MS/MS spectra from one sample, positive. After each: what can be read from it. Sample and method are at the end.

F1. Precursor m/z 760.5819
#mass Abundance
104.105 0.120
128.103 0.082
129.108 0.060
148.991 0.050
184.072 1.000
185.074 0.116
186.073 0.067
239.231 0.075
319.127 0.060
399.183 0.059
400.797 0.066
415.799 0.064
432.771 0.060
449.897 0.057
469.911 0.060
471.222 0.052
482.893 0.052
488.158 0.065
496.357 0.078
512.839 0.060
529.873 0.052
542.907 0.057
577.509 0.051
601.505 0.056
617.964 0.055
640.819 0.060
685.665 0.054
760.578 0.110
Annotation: Fragments are those of a phosphatidylcholine. Mass fits PC 34:1, C42H82NO8P, as [M+H]+. tR 7.3 min.
Peak assignments: 760.578: precursor; 319.127: C14H24O6P+; 104.105: C5H14NO+

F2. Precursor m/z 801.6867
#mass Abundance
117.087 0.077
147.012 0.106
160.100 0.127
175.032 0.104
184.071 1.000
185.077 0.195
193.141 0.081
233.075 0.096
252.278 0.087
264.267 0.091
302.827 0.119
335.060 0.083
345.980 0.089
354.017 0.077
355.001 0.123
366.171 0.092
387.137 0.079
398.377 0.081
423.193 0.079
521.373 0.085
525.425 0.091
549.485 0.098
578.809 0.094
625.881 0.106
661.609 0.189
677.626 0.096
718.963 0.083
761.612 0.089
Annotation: Lipid: SM 41:1;O2 (C46H93N2O6P, [M+H]+). tR 7.7 min.
Peak assignments: 677.626: C39H86N2O4P+; 521.373: C26H54N2O6P+; 398.377: C28H48N+; 264.267: C18H34N+

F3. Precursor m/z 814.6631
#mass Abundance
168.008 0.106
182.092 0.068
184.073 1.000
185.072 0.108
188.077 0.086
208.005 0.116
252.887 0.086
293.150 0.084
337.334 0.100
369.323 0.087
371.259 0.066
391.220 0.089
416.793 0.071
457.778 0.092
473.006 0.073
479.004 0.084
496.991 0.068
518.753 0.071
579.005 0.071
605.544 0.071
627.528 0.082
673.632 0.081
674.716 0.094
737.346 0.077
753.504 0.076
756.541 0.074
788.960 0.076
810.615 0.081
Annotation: Best ion formula, uncertain: C47H93NO7P+. This ion alone may not settle the call. Confidence 0.64. tR 7.7 min.
Peak assignments: 674.716: C46H92NO+; 371.259: C24H35O3+; 182.092: C6H17NO3P+

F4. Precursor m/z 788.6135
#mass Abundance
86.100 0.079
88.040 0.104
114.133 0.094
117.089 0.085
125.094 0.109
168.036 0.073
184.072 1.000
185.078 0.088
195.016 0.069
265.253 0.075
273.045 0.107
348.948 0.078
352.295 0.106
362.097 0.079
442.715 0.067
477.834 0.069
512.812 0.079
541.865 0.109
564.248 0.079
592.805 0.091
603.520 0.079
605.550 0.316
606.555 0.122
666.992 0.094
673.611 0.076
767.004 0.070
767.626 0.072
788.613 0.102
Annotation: Fragments are those of a phosphatidylcholine. Mass fits PC 36:1, C44H86NO8P, as [M+H]+. Only the total of carbons and double bonds is known. tR 8.0 min.
Peak assignments: 788.613: precursor; 605.550: C39H73O4+; 352.295: C18H43NO3P+; 265.253: C18H33O+; 125.094: C8H13O+; 88.040: C3H6NO2+

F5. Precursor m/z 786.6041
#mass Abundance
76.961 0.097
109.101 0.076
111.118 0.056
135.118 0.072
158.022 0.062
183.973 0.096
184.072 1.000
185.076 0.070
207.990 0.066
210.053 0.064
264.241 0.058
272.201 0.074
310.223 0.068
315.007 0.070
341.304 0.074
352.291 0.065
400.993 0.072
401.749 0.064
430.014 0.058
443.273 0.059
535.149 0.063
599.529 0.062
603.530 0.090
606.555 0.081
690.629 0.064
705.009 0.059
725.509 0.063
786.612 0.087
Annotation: Fragments are those of a phosphatidylcholine. Mass fits PC 36:2, C44H84NO8P, as [M+H]+. tR 8.0 min.
Peak assignments: 443.273: C20H44O8P+; 341.304: C21H41O3+; 272.201: C18H26NO+; 135.118: C10H15+; 109.101: C8H13+

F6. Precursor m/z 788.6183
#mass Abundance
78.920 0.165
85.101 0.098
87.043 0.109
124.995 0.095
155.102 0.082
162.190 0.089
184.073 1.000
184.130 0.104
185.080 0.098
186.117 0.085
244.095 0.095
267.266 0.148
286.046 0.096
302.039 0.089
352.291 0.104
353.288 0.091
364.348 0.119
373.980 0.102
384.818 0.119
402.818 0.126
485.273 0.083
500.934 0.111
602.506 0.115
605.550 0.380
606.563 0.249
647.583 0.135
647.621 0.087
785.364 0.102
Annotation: [M+H]+ of PC 36:1, C44H86NO8P (rule-based lipid annotation). tR 8.0 min.
Peak assignments: 606.563: C42H72NO+; 605.550: C39H73O4+; 267.266: C18H35O+; 185.080: C9H13O4+; 87.043: C4H7O2+; 85.101: C6H13+

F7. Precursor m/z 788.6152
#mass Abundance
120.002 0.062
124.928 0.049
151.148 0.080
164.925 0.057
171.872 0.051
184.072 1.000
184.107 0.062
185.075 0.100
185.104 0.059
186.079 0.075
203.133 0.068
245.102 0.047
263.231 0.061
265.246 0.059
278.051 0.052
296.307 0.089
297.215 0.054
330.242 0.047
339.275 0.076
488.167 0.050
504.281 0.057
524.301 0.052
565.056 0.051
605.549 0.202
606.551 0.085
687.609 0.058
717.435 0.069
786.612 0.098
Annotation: PC 36:1, C44H86NO8P, [M+H]+; phosphatidylcholine by its class-specific fragments. tR 8.0 min.
Peak assignments: 605.549: C39H73O4+; 330.242: C21H32NO2+; 151.148: C11H19+

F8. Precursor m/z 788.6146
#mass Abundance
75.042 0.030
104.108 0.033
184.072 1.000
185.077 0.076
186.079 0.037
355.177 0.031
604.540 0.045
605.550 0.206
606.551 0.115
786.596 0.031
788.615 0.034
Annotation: [M+H]+ of PC 36:1, C44H86NO8P (rule-based lipid annotation). tR 9.1 min.
Peak assignments: 788.615: precursor; 606.551: C35H77NO4P+; 605.550: C39H73O4+

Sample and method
Instrument: maXis
Run details: run type: blank
Dataset: 3D WinCF Tubes
Keywords: cystic fibrosis
